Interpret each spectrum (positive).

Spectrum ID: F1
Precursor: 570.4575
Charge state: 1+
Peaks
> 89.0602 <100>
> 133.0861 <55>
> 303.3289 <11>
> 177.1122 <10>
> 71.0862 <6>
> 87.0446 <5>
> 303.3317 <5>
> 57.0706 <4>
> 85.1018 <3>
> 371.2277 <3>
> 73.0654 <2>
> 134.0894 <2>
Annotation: Likely formula C29H60O9 ([M+NH4]+, ion C29H64NO9+). Likely class: Organooxygen compounds. Estimated probability 0.94. Eluted at 2184 s.
Ranked candidates for C29H60O9 [M+NH4]+: 26% CCCCCCCCCCCC(C)OCCOCCOCCOCCOCCOCCOCCOCCO; 14% CCCCCCCCCCCCCOCCOCCOCCOCCOCCOCCOCCOCCO; 4% CCCCCCCCCCC(CC)OCCOCCOCCOCCOCCOCCOCCOCCO (in silico); 3% CCCCCCC(CCCCCC)OCCOCCOCCOCCOCCOCCOCCOCCO (in silico); 53% none of these
Fragment ions: 177.1122: C8H17O4+; 133.0861: C6H13O3+; 89.0602: C4H9O2+; 87.0446: C4H7O2+; 71.0862: C5H11+; 57.0706: C4H9+

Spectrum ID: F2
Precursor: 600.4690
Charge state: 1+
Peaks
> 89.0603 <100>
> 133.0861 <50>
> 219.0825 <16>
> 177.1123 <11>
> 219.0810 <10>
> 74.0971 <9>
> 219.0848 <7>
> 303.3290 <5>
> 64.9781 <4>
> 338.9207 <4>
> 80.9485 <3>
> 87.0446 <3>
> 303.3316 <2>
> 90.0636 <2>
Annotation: Polidocanol, CCCCCCCCCCCCOCCOCCOCCOCCOCCOCCOCCOCCOCCO or a close isomer (C30H62O10, [M+NH4]+). Likely class: Organooxygen compounds. Estimated probability 0.94. Eluted at 2171 s.
Ranked candidates for C30H62O10 [M+NH4]+: 42% Polidocanol, CCCCCCCCCCCCOCCOCCOCCOCCOCCOCCOCCOCCOCCO; 58% none of these
Fragment ions: 177.1123: C8H17O4+; 133.0861: C6H13O3+; 89.0603: C4H9O2+

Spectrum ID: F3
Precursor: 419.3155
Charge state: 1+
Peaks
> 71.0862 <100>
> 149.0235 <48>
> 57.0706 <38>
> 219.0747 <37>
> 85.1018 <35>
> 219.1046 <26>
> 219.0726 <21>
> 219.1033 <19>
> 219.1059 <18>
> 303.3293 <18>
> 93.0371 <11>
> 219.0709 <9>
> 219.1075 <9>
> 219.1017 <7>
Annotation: Likely formula C26H42O4 ([M+H]+, ion C26H43O4+). Likely class: Benzene and substituted derivatives. Estimated probability 0.97. Eluted at 2390 s.
Ranked candidates for C26H42O4 [M+H]+: 30% Maxacalcitol, C=C1C(=CC=C2CCCC3(C)C2CCC3C(C)OCCC(C)(C)O)CC(O)CC1O; 14% Diisononyl phthalate, CC(C)CCCCCCOC(=O)c1ccccc1C(=O)OCCCCCCC(C)C; 10% Octyl decyl phthalate, CCCCCCCCCCOC(=O)c1ccccc1C(=O)OCCCCCCCC; 4% Dinonyl phthalate, CCCCCCCCCOC(=O)c1ccccc1C(=O)OCCCCCCCCC; 3% Bis(3,5,5-trimethylhexyl) phthalate, CC(CCOC(=O)c1ccccc1C(=O)OCCC(C)CC(C)(C)C)CC(C)(C)C; 39% none of these
Fragment ions: 219.1017: C13H15O3+; 149.0235: C8H5O3+; 85.1018: C6H13+; 71.0862: C5H11+; 57.0706: C4H9+

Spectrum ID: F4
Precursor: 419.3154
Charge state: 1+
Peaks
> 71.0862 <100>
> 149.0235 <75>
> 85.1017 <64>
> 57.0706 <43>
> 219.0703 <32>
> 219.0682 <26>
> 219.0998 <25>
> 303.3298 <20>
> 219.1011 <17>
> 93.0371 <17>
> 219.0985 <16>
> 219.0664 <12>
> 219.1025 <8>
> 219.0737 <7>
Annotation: Likely formula C26H42O4 ([M+H]+, ion C26H43O4+). Likely class: Benzene and substituted derivatives. Estimated probability 1.00. Eluted at 2359 s.
Ranked candidates for C26H42O4 [M+H]+: 34% Maxacalcitol, C=C1C(=CC=C2CCCC3(C)C2CCC3C(C)OCCC(C)(C)O)CC(O)CC1O; 13% Diisononyl phthalate, CC(C)CCCCCCOC(=O)c1ccccc1C(=O)OCCCCCCC(C)C; 9% Octyl decyl phthalate, CCCCCCCCCCOC(=O)c1ccccc1C(=O)OCCCCCCCC; 4% Dinonyl phthalate, CCCCCCCCCOC(=O)c1ccccc1C(=O)OCCCCCCCCC; 40% none of these
Fragment ions: 219.1025: C13H15O3+; 219.1011: C13H15O3+; 149.0235: C8H5O3+; 85.1017: C6H13+; 71.0862: C5H11+; 57.0706: C4H9+

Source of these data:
Source: Vipera
MS platform: Q Exactive HF
Preparation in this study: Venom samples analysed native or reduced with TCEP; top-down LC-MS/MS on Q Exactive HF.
Material: venom
Treatment: native (not reduced)
Data set: Top-down venomics of 12 turkish viper species
